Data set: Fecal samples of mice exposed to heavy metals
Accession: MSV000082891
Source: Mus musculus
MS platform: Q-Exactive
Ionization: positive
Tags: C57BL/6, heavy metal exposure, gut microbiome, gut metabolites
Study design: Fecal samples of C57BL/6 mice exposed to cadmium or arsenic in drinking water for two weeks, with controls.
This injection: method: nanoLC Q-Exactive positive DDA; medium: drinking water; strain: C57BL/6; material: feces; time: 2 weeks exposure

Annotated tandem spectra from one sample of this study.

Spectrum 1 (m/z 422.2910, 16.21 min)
mz: 229.1593, int: 4 = C16H21O+ | mz: 243.1386, int: 16 | mz: 305.2271, int: 4 = C23H29+ | mz: 323.2381, int: 14 = C23H31O+ (CH9NO4 lost) | mz: 333.2222, int: 10 = C24H29O+ (H11NO4 lost) | mz: 351.2327, int: 38 = C24H31O2+ (H9NO3 lost) |
mz: 369.2431, int: 100 = C24H33O3+ (2 H2O + NH3 lost) | mz: 387.2540, int: 35 = C24H35O4+ (H2O + NH3 lost) | mz: 405.2649, int: 4 = C24H37O5+ (NH3 lost)
Which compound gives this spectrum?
The ion is C24H40NO5+. Likely class: Steroids and steroid derivatives.

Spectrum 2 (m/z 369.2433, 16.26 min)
mz: 123.0810, int: 6 = C8H11O+ | mz: 209.1338, int: 4 = C16H17+ | mz: 223.1498, int: 5 = C17H19+ | mz: 243.1388, int: 40 = C16H19O2+ | mz: 269.1540, int: 6 = C18H21O2+ | mz: 305.2280, int: 9 = C23H29+ (CH2O2 + H2O lost) |
mz: 323.2378, int: 12 = C23H31O+ (CH2O2 lost) | mz: 333.2220, int: 8 = C24H29O+ (2 H2O lost) | mz: 351.2331, int: 30 = C24H31O2+ (H2O lost) | mz: 369.2435, int: 100 = C24H33O3+ precursor
Which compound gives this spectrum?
The ion is C24H33O3+. Possibly formed in the source. Possibly an in-source product of 1.

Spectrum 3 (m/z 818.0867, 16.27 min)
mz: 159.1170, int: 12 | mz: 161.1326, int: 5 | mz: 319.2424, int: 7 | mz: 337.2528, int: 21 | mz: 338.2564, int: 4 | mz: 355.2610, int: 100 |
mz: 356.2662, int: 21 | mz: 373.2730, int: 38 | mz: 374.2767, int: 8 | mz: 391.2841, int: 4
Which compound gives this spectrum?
Unknown.

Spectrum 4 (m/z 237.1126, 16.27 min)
mz: 109.1018, int: 26 = C8H13+ | mz: 135.0810, int: 47 = C9H11O+ | mz: 137.0966, int: 35 = C9H13O+ | mz: 175.1125, int: 72 = C12H15O+ (CH2O3 lost) | mz: 177.0918, int: 51 = C11H13O2+ (C2H4O2 lost) | mz: 177.1280, int: 32 |
mz: 179.0712, int: 56 = C10H11O3+ (C3H6O lost) | mz: 179.1073, int: 100 = C11H15O2+ (C2H2O2 lost) | mz: 219.1026, int: 57 = C13H15O3+ (H2O lost) | mz: 219.1378, int: 26
What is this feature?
The ion is C13H17O4+.

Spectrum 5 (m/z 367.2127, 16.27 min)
mz: 95.0864, int: 30 = C7H11+ | mz: 107.0861, int: 28 = C8H11+ | mz: 109.1021, int: 32 = C8H13+ | mz: 119.0864, int: 29 = C9H11+ | mz: 123.0810, int: 52 = C8H11O+ | mz: 137.0966, int: 100 = C9H13O+ |
mz: 139.0757, int: 29 = C8H11O2+ | mz: 165.0916, int: 31 = C10H13O2+ | mz: 303.1968, int: 29 = C19H27O3+ (CH2O2 + H2O lost) | mz: 349.2018, int: 31 = C20H29O5+ (H2O lost)
Which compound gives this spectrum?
Best ion formula, uncertain: C20H31O6+.

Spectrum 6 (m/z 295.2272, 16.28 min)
mz: 81.0707, int: 54 = C6H9+ | mz: 95.0863, int: 59 = C7H11+ | mz: 107.0863, int: 49 = C8H11+ | mz: 109.1019, int: 47 = C8H13+ | mz: 111.0811, int: 100 = C7H11O+ | mz: 121.1016, int: 48 = C9H13+ |
mz: 123.0811, int: 90 = C8H11O+ | mz: 133.1018, int: 38 = C10H13+ | mz: 135.1173, int: 35 = C10H15+ | mz: 277.2168, int: 48 = C18H29O2+ (H2O lost)
What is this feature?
The ion is C18H31O3+.

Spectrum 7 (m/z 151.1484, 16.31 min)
mz: 67.0552, int: 17 = C5H7+ (C6H12 lost) | mz: 81.0708, int: 33 = C6H9+ (C5H10 lost) | mz: 93.0706, int: 14 = C7H9+ (C4H10 lost) | mz: 95.0863, int: 100 = C7H11+ (C4H8 lost) | mz: 105.0706, int: 11 | mz: 107.0862, int: 37 = C8H11+ (C3H8 lost) |
mz: 109.0655, int: 22 | mz: 109.1019, int: 80 = C8H13+ (C3H6 lost) | mz: 123.1175, int: 10 = C9H15+ (C2H4 lost) | mz: 151.1487, int: 36 = C11H19+ precursor
What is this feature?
The ion is C11H19+.

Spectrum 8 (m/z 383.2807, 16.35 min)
mz: 81.0708, int: 69 = C6H9+ | mz: 93.0706, int: 57 = C7H9+ | mz: 95.0863, int: 74 = C7H11+ | mz: 107.0863, int: 75 = C8H11+ | mz: 109.1018, int: 95 = C8H13+ | mz: 119.0862, int: 65 = C9H11+ |
mz: 121.1018, int: 67 = C9H13+ | mz: 133.1017, int: 65 = C10H13+ | mz: 135.1173, int: 100 = C10H15+ | mz: 147.1172, int: 80 = C11H15+
What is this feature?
C22H39O5+; most likely C22H38O5 as [M+H]+. No structure assigned. Likely class: Prenol lipids.

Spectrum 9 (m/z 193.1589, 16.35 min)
mz: 93.0706, int: 71 = C7H9+ | mz: 95.0862, int: 15 = C7H11+ (C6H10O lost) | mz: 105.0706, int: 18 = C8H9+ (C5H12O lost) | mz: 107.0862, int: 50 = C8H11+ (C5H10O lost) | mz: 119.0861, int: 31 = C9H11+ (C4H10O lost) | mz: 133.1018, int: 43 = C10H13+ (C3H8O lost) |
mz: 135.1174, int: 100 = C10H15+ (C3H6O lost) | mz: 147.1176, int: 14 = C11H15+ (C2H6O lost) | mz: 175.1489, int: 25 = C13H19+ (H2O lost) | mz: 193.1592, int: 18 = C13H21O+ precursor
Which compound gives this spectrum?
The ion is C13H21O+.

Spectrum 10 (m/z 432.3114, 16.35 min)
mz: 147.1174, int: 10 = C11H15+ | mz: 159.1174, int: 19 = C12H15+ | mz: 161.1331, int: 11 = C12H17+ | mz: 173.1330, int: 7 = C13H17+ | mz: 207.1387, int: 7 = C13H19O2+ | mz: 213.1644, int: 7 = C16H21+ |
mz: 319.2426, int: 11 = C24H31+ | mz: 337.2537, int: 40 = C24H33O+ (C2H9NO3 lost) | mz: 355.2639, int: 100 = C24H35O2+ (C2H7NO2 lost) | mz: 373.2746, int: 17 = C24H37O3+ (C2H5NO lost)
What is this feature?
The ion is C26H42NO4+. Likely class: Steroids and steroid derivatives.

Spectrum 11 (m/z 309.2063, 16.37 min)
mz: 81.0707, int: 26 = C6H9+ | mz: 93.0706, int: 25 = C7H9+ | mz: 95.0863, int: 33 = C7H11+ | mz: 107.0861, int: 29 = C8H11+ | mz: 109.1017, int: 25 = C8H13+ | mz: 121.1017, int: 26 = C9H13+ |
mz: 123.0810, int: 36 = C8H11O+ | mz: 193.1230, int: 32 = C12H17O2+ | mz: 273.1858, int: 100 = C18H25O2+ (2 H2O lost) | mz: 291.1960, int: 88 = C18H27O3+ (H2O lost)
Best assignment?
The ion is C18H29O4+.

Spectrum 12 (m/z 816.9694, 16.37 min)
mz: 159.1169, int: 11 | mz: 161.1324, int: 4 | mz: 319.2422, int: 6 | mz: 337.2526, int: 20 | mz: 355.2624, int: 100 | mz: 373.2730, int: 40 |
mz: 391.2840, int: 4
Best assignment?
Not annotated.

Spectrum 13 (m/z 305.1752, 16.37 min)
mz: 81.0707, int: 12 = C6H9+ | mz: 95.0863, int: 17 = C7H11+ | mz: 109.0656, int: 12 = C7H9O+ | mz: 109.1018, int: 12 = C8H13+ | mz: 151.0759, int: 100 = C9H11O2+ | mz: 177.0917, int: 35 = C11H13O2+ |
mz: 189.0917, int: 38 = C12H13O2+ | mz: 191.1073, int: 20 = C12H15O2+ | mz: 269.1545, int: 19 = C18H21O2+ (2 H2O lost) | mz: 287.1666, int: 14 = C18H23O3+ (H2O lost)
Annotation?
The ion is C18H25O4+.

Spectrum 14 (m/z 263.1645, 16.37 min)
mz: 83.0500, int: 38 = C5H7O+ | mz: 107.0861, int: 31 = C8H11+ | mz: 109.1018, int: 40 = C8H13+ | mz: 119.0861, int: 29 = C9H11+ | mz: 121.1017, int: 31 = C9H13+ | mz: 133.1016, int: 77 = C10H13+ |
mz: 137.0965, int: 100 = C9H13O+ | mz: 161.0965, int: 45 = C11H13O+ | mz: 203.1438, int: 40 = C14H19O+ (C2H4O2 lost) | mz: 263.1632, int: 33 = C16H23O3+ precursor
Best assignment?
The ion is best explained as C16H23O3+.

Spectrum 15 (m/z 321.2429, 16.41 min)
mz: 69.0708, int: 49 = C5H9+ | mz: 81.0708, int: 59 = C6H9+ | mz: 83.0864, int: 42 = C6H11+ | mz: 93.0707, int: 41 = C7H9+ | mz: 95.0863, int: 71 = C7H11+ | mz: 107.0862, int: 78 = C8H11+ |
mz: 109.1018, int: 100 = C8H13+ | mz: 111.0811, int: 41 = C7H11O+ | mz: 121.1018, int: 57 = C9H13+ | mz: 137.0966, int: 59 = C9H13O+
Annotation?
The ion is C20H33O3+.

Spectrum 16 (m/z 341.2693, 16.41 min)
mz: 81.0708, int: 83 = C6H9+ | mz: 83.0864, int: 50 = C6H11+ | mz: 95.0863, int: 100 = C7H11+ | mz: 107.0862, int: 51 = C8H11+ | mz: 109.1018, int: 85 = C8H13+ | mz: 111.0811, int: 55 = C7H11O+ |
mz: 121.1018, int: 61 = C9H13+ | mz: 123.0810, int: 45 = C8H11O+ | mz: 123.1174, int: 55 = C9H15+ | mz: 149.1330, int: 44 = C11H17+
What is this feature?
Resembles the [M+H-H2O]+ spectrum of FA 18:1;O2 (m/z 297.2424); the precursor differs by +C2H4O. That gives C20H37O4+. Treat the relationship as a lead only.

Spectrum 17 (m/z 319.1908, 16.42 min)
mz: 97.1019, int: 43 = C7H13+ | mz: 149.0966, int: 13 = C10H13O+ | mz: 165.0916, int: 97 = C10H13O2+ | mz: 177.0918, int: 41 = C11H13O2+ | mz: 191.1074, int: 19 = C12H15O2+ | mz: 203.1075, int: 100 = C13H15O2+ |
mz: 205.1231, int: 14 = C13H17O2+ | mz: 219.1025, int: 19 = C13H15O3+ | mz: 301.1815, int: 42 = C19H25O3+ (H2O lost) | mz: 319.1919, int: 20 = C19H27O4+ precursor
Identity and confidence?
The ion is C19H27O4+.

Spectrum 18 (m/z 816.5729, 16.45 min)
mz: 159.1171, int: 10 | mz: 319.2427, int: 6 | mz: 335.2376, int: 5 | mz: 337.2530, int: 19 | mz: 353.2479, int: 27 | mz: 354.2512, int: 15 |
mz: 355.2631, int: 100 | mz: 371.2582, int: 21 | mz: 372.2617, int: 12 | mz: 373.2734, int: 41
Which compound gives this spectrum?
Unknown.

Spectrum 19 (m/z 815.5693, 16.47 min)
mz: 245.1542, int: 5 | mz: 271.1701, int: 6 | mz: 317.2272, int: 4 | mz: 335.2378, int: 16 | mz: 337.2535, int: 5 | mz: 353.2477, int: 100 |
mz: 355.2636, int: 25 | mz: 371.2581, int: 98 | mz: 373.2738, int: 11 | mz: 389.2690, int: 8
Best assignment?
No annotation.

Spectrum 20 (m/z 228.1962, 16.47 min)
mz: 67.0552, int: 26 = C5H7+ | mz: 69.0708, int: 22 = C5H9+ | mz: 81.0707, int: 45 = C6H9+ | mz: 83.0864, int: 47 = C6H11+ | mz: 95.0863, int: 100 = C7H11+ | mz: 97.1019, int: 35 = C7H13+ |
mz: 109.1018, int: 79 = C8H13+ | mz: 133.1017, int: 26 = C10H13+ (C3H13NO2 lost) | mz: 175.1489, int: 67 = C13H19+ (2 H2O + NH3 lost) | mz: 193.1597, int: 25 = C13H21O+ (H2O + NH3 lost)
Best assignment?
The ion is C13H26NO2+. Likely class: Fatty Acyls.

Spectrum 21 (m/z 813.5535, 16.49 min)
mz: 335.2379, int: 23 = C24H31O+ | mz: 343.2639, int: 10 = C23H35O2+ | mz: 351.2326, int: 15 = C24H31O2+ | mz: 353.2481, int: 100 = C24H33O2+ | mz: 355.2638, int: 15 = C24H35O2+ | mz: 369.2430, int: 29 = C24H33O3+ |
mz: 371.2586, int: 84 = C24H35O3+ | mz: 373.2744, int: 7 = C24H37O3+ | mz: 387.2537, int: 13 = C24H35O4+ | mz: 389.2694, int: 30 = C24H37O4+
What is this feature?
The ion is C48H77O10+. Likely class: Steroids and steroid derivatives.

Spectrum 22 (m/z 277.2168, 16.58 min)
mz: 67.0552, int: 21 = C5H7+ | mz: 81.0708, int: 29 = C6H9+ | mz: 93.0707, int: 36 = C7H9+ | mz: 95.0863, int: 32 = C7H11+ | mz: 107.0863, int: 33 = C8H11+ | mz: 109.1019, int: 34 = C8H13+ |
mz: 121.1018, int: 82 = C9H13+ | mz: 135.1174, int: 72 = C10H15+ | mz: 149.1333, int: 24 = C11H17+ | mz: 277.2173, int: 100 = C18H29O2+ precursor
Best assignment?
The ion is C18H29O2+. Likely class: Fatty Acyls.

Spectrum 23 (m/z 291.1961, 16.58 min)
mz: 81.0708, int: 23 = C6H9+ | mz: 93.0705, int: 19 = C7H9+ | mz: 95.0864, int: 20 = C7H11+ | mz: 139.1118, int: 26 = C9H15O+ | mz: 149.0969, int: 29 = C10H13O+ | mz: 165.0915, int: 100 = C10H13O2+ |
mz: 166.0867, int: 35 | mz: 213.1282, int: 20 = C15H17O+ (C3H10O2 lost) | mz: 273.1862, int: 45 = C18H25O2+ (H2O lost) | mz: 291.1973, int: 44 = C18H27O3+ precursor
Annotation?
The ion is C18H27O3+.

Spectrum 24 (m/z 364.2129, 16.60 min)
mz: 151.0759, int: 6 = C9H11O2+ | mz: 166.0869, int: 60 = C9H12NO2+ | mz: 196.0977, int: 6 = C10H14NO3+ | mz: 208.0976, int: 100 = C11H14NO3+ | mz: 220.0976, int: 6 = C12H14NO3+ | mz: 248.1290, int: 22 = C14H18NO3+ |
mz: 276.1967, int: 10 = C17H26NO2+ (C3H4O3 lost) | mz: 304.1920, int: 19 = C18H26NO3+ (C2H4O2 lost) | mz: 318.2076, int: 11 = C19H28NO3+ (CH2O2 lost) | mz: 346.2030, int: 11 = C20H28NO4+ (H2O lost)
What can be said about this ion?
C20H30NO5+; most likely C20H29NO5 as [M+H]+. No structure assigned.

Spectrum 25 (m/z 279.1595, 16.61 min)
mz: 67.0552, int: 62 = C5H7+ | mz: 81.0707, int: 99 = C6H9+ | mz: 95.0863, int: 100 = C7H11+ | mz: 109.1018, int: 60 = C8H13+ | mz: 121.1018, int: 24 = C9H13+ | mz: 123.1174, int: 28 = C9H15+ |
mz: 135.1174, int: 17 = C10H15+ | mz: 147.1173, int: 17 = C11H15+ | mz: 149.0239, int: 67 = C8H5O3+ | mz: 161.1329, int: 18 = C12H17+
Best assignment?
C16H23O4+; most likely C16H22O4 as [M+H]+. No structure assigned.

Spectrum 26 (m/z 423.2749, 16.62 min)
mz: 93.0706, int: 11 = C7H9+ | mz: 95.0863, int: 11 = C7H11+ | mz: 323.2380, int: 17 = C23H31O+ | mz: 333.2222, int: 9 = C24H29O+ (H10O5 lost) | mz: 341.2486, int: 41 = C23H33O2+ (CH6O4 lost) | mz: 351.2329, int: 26 = C24H31O2+ (H8O4 lost) |
mz: 353.2486, int: 9 | mz: 369.2435, int: 17 = C24H33O3+ (3 H2O lost) | mz: 387.2549, int: 9 = C24H35O4+ (2 H2O lost) | mz: 405.2648, int: 100 = C24H37O5+ (H2O lost)
Annotation?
C24H39O6+; most likely C24H38O6 as [M+H]+. No structure assigned.

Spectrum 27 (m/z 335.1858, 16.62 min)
mz: 95.0864, int: 23 = C7H11+ | mz: 107.0863, int: 38 = C8H11+ | mz: 109.0656, int: 24 = C7H9O+ | mz: 109.1019, int: 25 = C8H13+ | mz: 121.0290, int: 25 = C7H5O2+ | mz: 133.1017, int: 42 = C10H13+ |
mz: 151.1124, int: 100 = C10H15O+ | mz: 161.0968, int: 55 = C11H13O+ | mz: 179.1073, int: 54 = C11H15O2+ | mz: 299.1653, int: 25 = C19H23O3+ (2 H2O lost)
What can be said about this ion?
The ion is C19H27O5+.

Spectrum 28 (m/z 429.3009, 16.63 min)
mz: 95.0863, int: 78 = C7H11+ | mz: 121.1019, int: 59 = C9H13+ | mz: 145.1018, int: 57 = C11H13+ | mz: 147.1174, int: 64 = C11H15+ | mz: 159.1174, int: 100 = C12H15+ | mz: 161.1331, int: 74 = C12H17+ |
mz: 173.1332, int: 60 = C13H17+ | mz: 253.1962, int: 61 | mz: 281.2274, int: 91 | mz: 411.2909, int: 74 = C27H39O3+ (H2O lost)
What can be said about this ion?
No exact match. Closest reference: Muricholic acid, CC(CCC(=O)O)C1CCC2C3C(O)C(O)C4CC(O)CCC4(C)C3CCC12C ([M+H-2H2O]+ 373.2737), shifted by +56.0262 (+C3H4O). That gives C27H41O4+. The scaffold is a hypothesis.

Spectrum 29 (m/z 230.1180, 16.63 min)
mz: 81.0706, int: 4 = C6H9+ | mz: 83.0864, int: 5 = C6H11+ | mz: 95.0863, int: 12 = C7H11+ | mz: 96.0897, int: 6 | mz: 109.1019, int: 7 = C8H13+ | mz: 110.1052, int: 5 |
mz: 176.1524, int: 9 | mz: 194.1630, int: 4 | mz: 212.1077, int: 78 = C14H14NO+ (H2O lost) | mz: 230.1182, int: 100 = C14H16NO2+ precursor
Identity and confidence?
C14H16NO2+; most likely C14H15NO2 as [M+H]+. No structure assigned.

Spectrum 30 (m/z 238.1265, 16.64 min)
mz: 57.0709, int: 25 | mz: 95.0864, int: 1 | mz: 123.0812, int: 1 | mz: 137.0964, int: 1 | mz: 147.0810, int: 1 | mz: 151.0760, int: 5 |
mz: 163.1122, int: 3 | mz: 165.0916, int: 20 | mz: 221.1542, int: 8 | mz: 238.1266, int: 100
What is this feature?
No confident match or formula.
